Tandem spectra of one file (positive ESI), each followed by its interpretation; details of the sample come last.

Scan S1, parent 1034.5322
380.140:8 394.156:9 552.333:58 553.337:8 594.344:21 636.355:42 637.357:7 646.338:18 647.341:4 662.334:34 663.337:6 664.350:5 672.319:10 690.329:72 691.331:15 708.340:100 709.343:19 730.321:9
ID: Unassigned. Retention 7.5 min.

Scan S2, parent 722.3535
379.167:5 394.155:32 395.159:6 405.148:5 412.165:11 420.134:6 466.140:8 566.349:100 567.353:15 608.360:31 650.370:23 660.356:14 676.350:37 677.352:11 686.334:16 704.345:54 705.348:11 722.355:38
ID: Level 4: C41H50ClF2N3O4 | [M+H]+. Retention 8.0 min.
Peak assignments: m/z 379.167 C21H28ClO4+; m/z 420.134 C26H21ClF2N+; m/z 466.140 C27H23ClF2NO2+; m/z 650.370 C39H51ClF2N3O+ (C2O3 lost); m/z 660.356 C39H51ClN3O4+ (C2F2 lost); m/z 676.350 C40H49ClF2N3O2+ (CH2O2 lost); m/z 686.334 C41H47ClF2N3O2+ (2 H2O lost); m/z 704.345 C41H49ClF2N3O3+ (H2O lost); m/z 722.355 C41H51ClF2N3O4+ (precursor)

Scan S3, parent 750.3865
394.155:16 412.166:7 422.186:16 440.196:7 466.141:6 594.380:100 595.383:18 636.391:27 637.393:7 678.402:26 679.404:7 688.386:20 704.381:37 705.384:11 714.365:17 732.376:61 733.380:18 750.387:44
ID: C44H53FN5O3S+ fits the precursor and fragments; [M+H]+ of C44H52FN5O3S. Structure not assigned. Retention 8.1 min.
Peak assignments: m/z 412.166 C25H22N3O3+; m/z 440.196 C27H26N3O3+; m/z 636.391 C39H50N5O3+; m/z 678.402 C42H53FN5S+ (C2O3 lost); m/z 688.386 C43H51FN5S+ (CH2O3 lost); m/z 704.381 C43H51FN5OS+ (CH2O2 lost); m/z 714.365 C44H49FN5OS+ (2 H2O lost); m/z 732.376 C44H51FN5O2S+ (H2O lost); m/z 750.387 C44H53FN5O3S+ (precursor)

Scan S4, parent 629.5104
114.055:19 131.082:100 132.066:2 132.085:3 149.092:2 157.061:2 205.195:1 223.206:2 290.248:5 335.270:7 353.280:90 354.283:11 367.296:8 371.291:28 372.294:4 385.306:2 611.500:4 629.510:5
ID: Ion C35H69N2O7+, likely [M+H]+ of C35H68N2O7; structure open. Estimated probability 0.81. Retention 8.1 min.
Peak assignments: m/z 114.055 C5H8NO2+; m/z 131.082 C5H11N2O2+; m/z 290.248 C19H32NO+; m/z 335.270 C20H35N2O2+; m/z 353.280 C20H37N2O3+; m/z 367.296 C21H39N2O3+; m/z 371.291 C20H39N2O4+; m/z 611.500 C35H67N2O6+ (H2O lost); m/z 629.510 C35H69N2O7+ (precursor)

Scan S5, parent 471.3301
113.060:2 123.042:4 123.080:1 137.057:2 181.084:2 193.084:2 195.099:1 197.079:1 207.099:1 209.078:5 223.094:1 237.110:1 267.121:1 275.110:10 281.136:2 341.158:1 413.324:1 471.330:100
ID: Ion C24H48NaO7+, likely [M+Na]+ of C24H48O7; structure open. Estimated probability 0.93. Retention 8.3 min.
Possible structures for C24H48O7 [M+Na]+ (probability): CCCCCCCCCCCCCCOCCOCCOCCOCCOCC(=O)O, p=41%; not listed, p=59%
Peak assignments: m/z 113.060 C6H9O2+; m/z 123.042 C5H8NaO2+; m/z 123.080 C8H11O+; m/z 137.057 C6H10NaO2+; m/z 181.084 C8H14NaO3+; m/z 195.099 C9H16NaO3+; m/z 197.079 C8H14NaO4+; m/z 275.110 C10H20NaO7+; m/z 413.324 C22H46NaO5+ (C2H2O2 lost); m/z 471.330 C24H48NaO7+ (precursor)

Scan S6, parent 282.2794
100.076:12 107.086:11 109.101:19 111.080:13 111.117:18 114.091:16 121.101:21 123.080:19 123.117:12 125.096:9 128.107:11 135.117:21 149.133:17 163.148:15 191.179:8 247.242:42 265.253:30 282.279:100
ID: Ion C18H36NO+, likely [M+H]+ of C18H35NO; structure open. Estimated probability 0.91. Retention 8.3 min.
Peak assignments: m/z 100.076 C5H10NO+; m/z 107.086 C8H11+; m/z 109.101 C8H13+; m/z 111.080 C7H11O+; m/z 111.117 C8H15+; m/z 114.091 C6H12NO+; m/z 121.101 C9H13+; m/z 123.080 C8H11O+; m/z 123.117 C9H15+; m/z 125.096 C8H13O+; m/z 128.107 C7H14NO+; m/z 135.117 C10H15+; m/z 149.133 C11H17+; m/z 247.242 C18H31+ (H2O + NH3 lost); m/z 265.253 C18H33O+ (NH3 lost); m/z 282.279 C18H36NO+ (precursor)

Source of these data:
Source: Pedobacter sp. CF074
MS platform: Q Exactive
Study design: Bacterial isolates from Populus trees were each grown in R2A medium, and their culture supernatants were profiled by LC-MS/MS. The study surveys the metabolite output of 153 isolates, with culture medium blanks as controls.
Material: culture supernatant
Method: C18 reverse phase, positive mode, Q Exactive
Medium: R2A
Strain: Pedobacter sp. CF074
Extract: methanol-water (1:1)
Study: Populus trees 153 microbial isolates
Keywords: Populus tree, Plant-microbiome
